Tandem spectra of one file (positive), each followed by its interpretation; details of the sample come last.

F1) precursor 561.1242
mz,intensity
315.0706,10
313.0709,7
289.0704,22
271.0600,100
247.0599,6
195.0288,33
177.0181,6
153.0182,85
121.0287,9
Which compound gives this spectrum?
Level 2: C26H24O14 | [M+H]+ | O=C(OC1C(c2c(O)cc(O)c(C(=O)c3ccc(O)cc3)c2O)OC(CO)C(O)C1O)c1cc(O)c(O)c(O)c1. Belongs to Organic oxygen compounds > Organooxygen compounds. Observed at 6.7 min.
Fragment ions: 313.0709 = C17H13O6+ | 289.0704 = C15H13O6+ | 271.0600 = C15H11O5+ | 247.0599 = C13H11O5+ | 195.0288 = C9H7O5+ | 177.0181 = C9H5O4+ | 153.0182 = C7H5O4+ | 121.0287 = C7H5O2+

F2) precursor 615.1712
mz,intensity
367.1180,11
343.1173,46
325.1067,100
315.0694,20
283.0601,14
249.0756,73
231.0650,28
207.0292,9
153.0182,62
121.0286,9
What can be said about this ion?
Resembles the [M+H]+ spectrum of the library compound (O=C(OC1C(c2c(O)cc(O)c(C(=O)c3ccc(O)cc3)c2O)OC(CO)C(O)C1O)c1cc(O)c(O)c(O)c1, m/z 561.1239); the precursor differs by +C4H6. Likely C30H30O14, observed as [M+H]+. The link is tentative. Observed at 6.8 min.
Fragment ions: 367.1180 = C21H19O6+ | 343.1173 = C19H19O6+ | 325.1067 = C19H17O5+ | 249.0756 = C13H13O5+ | 231.0650 = C13H11O4+ | 153.0182 = C7H5O4+ | 121.0286 = C7H5O2+

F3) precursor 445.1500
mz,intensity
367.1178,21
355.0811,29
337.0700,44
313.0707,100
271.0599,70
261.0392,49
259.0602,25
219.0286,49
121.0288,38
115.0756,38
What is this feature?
C23H25O9+; most likely C23H24O9 as [M+H]+. No structure assigned. Observed at 5.7 min.
Fragment ions: 367.1178 = C21H19O6+ loss of C2H6O3 | 355.0811 = C19H15O7+ loss of C4H10O2 | 313.0707 = C17H13O6+ | 271.0599 = C15H11O5+ | 261.0392 = C13H9O6+ | 259.0602 = C14H11O5+ | 219.0286 = C11H7O5+ | 121.0288 = C7H5O2+ | 115.0756 = C6H11O2+

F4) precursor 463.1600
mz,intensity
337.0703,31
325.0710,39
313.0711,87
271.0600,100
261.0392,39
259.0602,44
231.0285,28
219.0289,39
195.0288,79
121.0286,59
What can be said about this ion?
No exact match. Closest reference: 1,5-anhydro-1-[2,4,6-trihydroxy-3-(4-hydroxybenzoyl)phenyl]-d-glucitol, O=C(c1ccc(O)cc1)c1c(O)cc(O)c(C2OC(CO)C(O)C(O)C2O)c1O ([M+H]+ 409.1129), shifted by +54.0470 (+C4H6). Ion C23H27O10+, neutral C23H26O10. The scaffold is a hypothesis. Observed at 6.4 min.
Fragment ions: 313.0711 = C17H13O6+ | 271.0600 = C15H11O5+ | 261.0392 = C13H9O6+ | 259.0602 = C14H11O5+ | 231.0285 = C12H7O5+ | 219.0289 = C11H7O5+ | 195.0288 = C9H7O5+ | 121.0286 = C7H5O2+

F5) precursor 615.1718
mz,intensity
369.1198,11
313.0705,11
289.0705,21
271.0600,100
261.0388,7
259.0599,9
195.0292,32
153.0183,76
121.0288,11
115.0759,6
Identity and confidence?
C30H31O14+; most likely C30H30O14 as [M+H]+. No structure assigned. Likely class: Organooxygen compounds. Observed at 6.1 min.
Fragment ions: 313.0705 = C17H13O6+ | 289.0705 = C15H13O6+ | 271.0600 = C15H11O5+ | 261.0388 = C13H9O6+ | 259.0599 = C14H11O5+ | 195.0292 = C9H7O5+ | 153.0183 = C7H5O4+ | 121.0288 = C7H5O2+ | 115.0759 = C6H11O2+

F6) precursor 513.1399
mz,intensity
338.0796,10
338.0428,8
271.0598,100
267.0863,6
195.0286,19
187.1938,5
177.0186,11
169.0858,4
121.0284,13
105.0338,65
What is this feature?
The ion is C26H25O11+. Likely class: Organooxygen compounds. Observed at 5.2 min.
Fragment ions: 338.0796 = C19H14O6+• | 271.0598 = C15H11O5+ | 267.0863 = C13H15O6+ | 195.0286 = C9H7O5+ | 177.0186 = C9H5O4+ | 169.0858 = C9H13O3+ | 121.0284 = C7H5O2+ | 105.0338 = C7H5O+

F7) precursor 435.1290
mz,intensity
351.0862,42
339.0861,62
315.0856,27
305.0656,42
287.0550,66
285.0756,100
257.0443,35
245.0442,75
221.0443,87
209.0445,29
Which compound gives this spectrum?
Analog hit: 1,5-anhydro-1-[2,4,6-trihydroxy-3-(4-hydroxybenzoyl)phenyl]-d-glucitol | O=C(c1ccc(O)cc1)c1c(O)cc(O)c(C2OC(CO)C(O)C(O)C2O)c1O | [M+H]+ | delta +26.0157 | +C2H2. So [M+H]+ of C21H22O10. Likely change: C2H2 more (two carbons and a double bond). Treat the relationship as a lead only. Observed at 6.3 min.
Fragment ions: 351.0862 = C20H15O6+ loss of CH8O4 | 339.0861 = C19H15O6+ loss of C2H8O4 | 315.0856 = C17H15O6+ | 305.0656 = C15H13O7+ | 287.0550 = C15H11O6+ | 285.0756 = C16H13O5+ | 257.0443 = C14H9O5+ | 245.0442 = C13H9O5+ | 221.0443 = C11H9O5+ | 209.0445 = C10H9O5+

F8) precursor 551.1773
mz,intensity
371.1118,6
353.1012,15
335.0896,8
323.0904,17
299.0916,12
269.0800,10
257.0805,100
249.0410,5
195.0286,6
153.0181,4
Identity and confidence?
C26H31O13+; most likely C26H30O13 as [M+H]+. No structure assigned. Likely class: Flavonoids. Observed at 5.3 min.
Fragment ions: 371.1118 = C20H19O7+ | 353.1012 = C20H17O6+ | 323.0904 = C19H15O5+ | 299.0916 = C17H15O5+ | 269.0800 = C16H13O4+ | 257.0805 = C15H13O4+ | 195.0286 = C9H7O5+ | 153.0181 = C7H5O4+
Candidates for C26H30O13 [M+H]+, with the chance of each: O=C1CC(c2ccccc2)Oc2cc(OC3OC(COC4OCC(O)C(O)C4O)C(O)C(O)C3O)cc(O)c21 (in silico), p=13% | O=C1CC(c2ccccc2)Oc2cc(OC3OC(CO)C(O)C(O)C3OC3OCC(O)C(O)C3O)cc(O)c21, p=6% | something else, p=81%

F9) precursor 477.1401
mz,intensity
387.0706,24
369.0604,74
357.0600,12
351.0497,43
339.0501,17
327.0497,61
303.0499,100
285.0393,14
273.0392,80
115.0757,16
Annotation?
Level 3: related to the [M+H]+ ion of 2-C-beta-Glucofuranosylmangiferin, O=c1c2cc(O)c(O)cc2oc2cc(O)c(C3OC(C(O)CO)C(O)C3O)c(O)c12, with +C4H6 (+54.0470 Da). Likely C23H24O11, observed as [M+H]+. The link is tentative. Observed at 5.8 min.
Fragment ions: 387.0706 = C19H15O9+ loss of C4H10O2 | 357.0600 = C18H13O8+ | 327.0497 = C17H11O7+ | 303.0499 = C15H11O7+ | 285.0393 = C15H9O6+ | 273.0392 = C14H9O6+

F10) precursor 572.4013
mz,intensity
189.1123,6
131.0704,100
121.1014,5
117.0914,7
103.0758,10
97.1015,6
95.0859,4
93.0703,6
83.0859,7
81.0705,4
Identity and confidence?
C27H58NO11+; most likely C27H54O11 as [M+NH4]+. No structure assigned. Observed at 7.2 min.
Fragment ions: 189.1123 = C9H17O4+ | 131.0704 = C6H11O3+ | 121.1014 = C9H13+ | 117.0914 = C6H13O2+ | 103.0758 = C5H11O2+ | 97.1015 = C7H13+ | 95.0859 = C7H11+ | 93.0703 = C7H9+ | 83.0859 = C6H11+ | 81.0705 = C6H9+
Candidates for C27H54O11 [M+NH4]+, with the chance of each: CC(O)COC(C)COC(C)COC(C)COC(C)COC(C)COC(C)COC(C)COC(C)C(=O)O (in silico), p=12% | CC(O)COC(C)COC(C)COC(C)COC(C)COC(C)COC(C)COC(C)COCCC(=O)O, p=5% | CC(O)COC(C)COC(C)COC(C)C(=O)OC(C)COC(C)COC(C)COC(C)COC(C)CO, p=5% | something else, p=78%

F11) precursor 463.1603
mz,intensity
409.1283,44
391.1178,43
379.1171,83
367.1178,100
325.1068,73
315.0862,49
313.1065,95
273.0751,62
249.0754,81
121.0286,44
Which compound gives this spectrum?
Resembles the [M+H]+ spectrum of 1,5-anhydro-1-[2,4,6-trihydroxy-3-(4-hydroxybenzoyl)phenyl]-d-glucitol (O=C(c1ccc(O)cc1)c1c(O)cc(O)c(C2OC(CO)C(O)C(O)C2O)c1O, m/z 409.1129); the precursor differs by +C4H6. Ion C23H27O10+, neutral C23H26O10. Treat the relationship as a lead only. Observed at 5.1 min.
Fragment ions: 409.1283 = C23H21O7+ loss of 3 H2O | 391.1178 = C23H19O6+ loss of H8O4 | 379.1171 = C22H19O6+ loss of CH8O4 | 367.1178 = C21H19O6+ loss of C2H8O4 | 325.1068 = C19H17O5+ | 315.0862 = C17H15O6+ | 313.1065 = C18H17O5+ | 273.0751 = C15H13O5+ | 249.0754 = C13H13O5+ | 121.0286 = C7H5O2+

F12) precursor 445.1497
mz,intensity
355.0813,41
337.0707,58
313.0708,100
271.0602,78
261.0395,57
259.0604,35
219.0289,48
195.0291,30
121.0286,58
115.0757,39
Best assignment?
C23H25O9+; most likely C23H24O9 as [M+H]+. No structure assigned. Observed at 6.4 min.
Fragment ions: 355.0813 = C19H15O7+ loss of C4H10O2 | 313.0708 = C17H13O6+ | 271.0602 = C15H11O5+ | 261.0395 = C13H9O6+ | 259.0604 = C14H11O5+ | 219.0289 = C11H7O5+ | 195.0291 = C9H7O5+ | 121.0286 = C7H5O2+ | 115.0757 = C6H11O2+

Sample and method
Source: Mangifera indica
MS platform: Orbitrap Fusion
This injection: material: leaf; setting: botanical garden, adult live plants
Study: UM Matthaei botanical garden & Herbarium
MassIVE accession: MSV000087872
